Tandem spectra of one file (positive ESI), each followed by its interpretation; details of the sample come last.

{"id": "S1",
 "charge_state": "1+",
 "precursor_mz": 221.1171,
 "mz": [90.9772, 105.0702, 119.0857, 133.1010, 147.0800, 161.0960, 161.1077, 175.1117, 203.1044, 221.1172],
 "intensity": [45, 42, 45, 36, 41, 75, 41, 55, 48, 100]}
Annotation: The ion is C13H17O3+. (p = 1.00). RT = 228 s.
Peak formulas, by exact mass: 221.1172 = precursor; 175.1117 = C12H15O+ (CH2O2 lost); 161.0960 = C11H13O+ (C2H4O2 lost); 147.0800 = C10H11O+ (C3H6O2 lost); 119.0857 = C9H11+ (C4H6O3 lost); 105.0702 = C8H9+ (C5H8O3 lost)

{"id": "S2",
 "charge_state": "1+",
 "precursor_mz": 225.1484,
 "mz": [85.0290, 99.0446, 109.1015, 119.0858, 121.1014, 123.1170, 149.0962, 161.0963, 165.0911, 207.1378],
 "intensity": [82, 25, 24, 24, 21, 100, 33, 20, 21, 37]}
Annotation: The ion is C13H21O3+. (p = 1.00). RT = 249 s.
Peak formulas, by exact mass: 207.1378 = C13H19O2+ (H2O lost); 165.0911 = C10H13O2+ (C3H8O lost); 161.0963 = C11H13O+ (C2H8O2 lost); 149.0962 = C10H13O+ (C3H8O2 lost); 123.1170 = C9H15+ (C4H6O3 lost); 119.0858 = C9H11+ (C4H10O3 lost); 109.1015 = C8H13+ (C5H8O3 lost); 99.0446 = C5H7O2+ (C8H14O lost); 85.0290 = C4H5O2+ (C9H16O lost)

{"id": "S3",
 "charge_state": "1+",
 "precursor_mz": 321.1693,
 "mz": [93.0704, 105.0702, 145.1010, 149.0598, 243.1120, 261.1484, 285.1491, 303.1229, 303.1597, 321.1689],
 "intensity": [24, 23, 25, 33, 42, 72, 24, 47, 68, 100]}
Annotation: The ion is C18H25O5+. (p = 1.00). RT = 291 s.
Peak formulas, by exact mass: 321.1689 = precursor; 303.1597 = C18H23O4+ (H2O lost); 285.1491 = C18H21O3+ (2 H2O lost); 261.1484 = C16H21O3+ (C2H4O2 lost); 149.0598 = C9H9O2+ (C9H16O3 lost); 105.0702 = C8H9+; 93.0704 = C7H9+

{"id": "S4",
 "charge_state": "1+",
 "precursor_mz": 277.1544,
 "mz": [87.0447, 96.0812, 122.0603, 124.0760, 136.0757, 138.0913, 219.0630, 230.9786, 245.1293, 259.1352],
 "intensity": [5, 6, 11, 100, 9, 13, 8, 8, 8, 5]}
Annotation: The ion is C15H21N2O3+. (p = 0.98). RT = 304 s.
Peak formulas, by exact mass: 245.1293 = C14H17N2O2+ (CH4O lost); 138.0913 = C8H12NO+ (C7H9NO2 lost); 136.0757 = C8H10NO+ (C7H11NO2 lost); 124.0760 = C7H10NO+ (C8H11NO2 lost); 122.0603 = C7H8NO+ (C8H13NO2 lost); 96.0812 = C6H10N+ (C9H11NO3 lost); 87.0447 = C4H7O2+ (C11H14N2O lost)

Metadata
Source given for the study: environmental samples
Acquired on: Q Exactive
Study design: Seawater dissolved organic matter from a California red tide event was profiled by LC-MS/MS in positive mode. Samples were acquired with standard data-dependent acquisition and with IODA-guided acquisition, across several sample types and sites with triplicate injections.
Method: IODA acquisition, positive mode
Material: seawater dissolved organic matter
Dataset: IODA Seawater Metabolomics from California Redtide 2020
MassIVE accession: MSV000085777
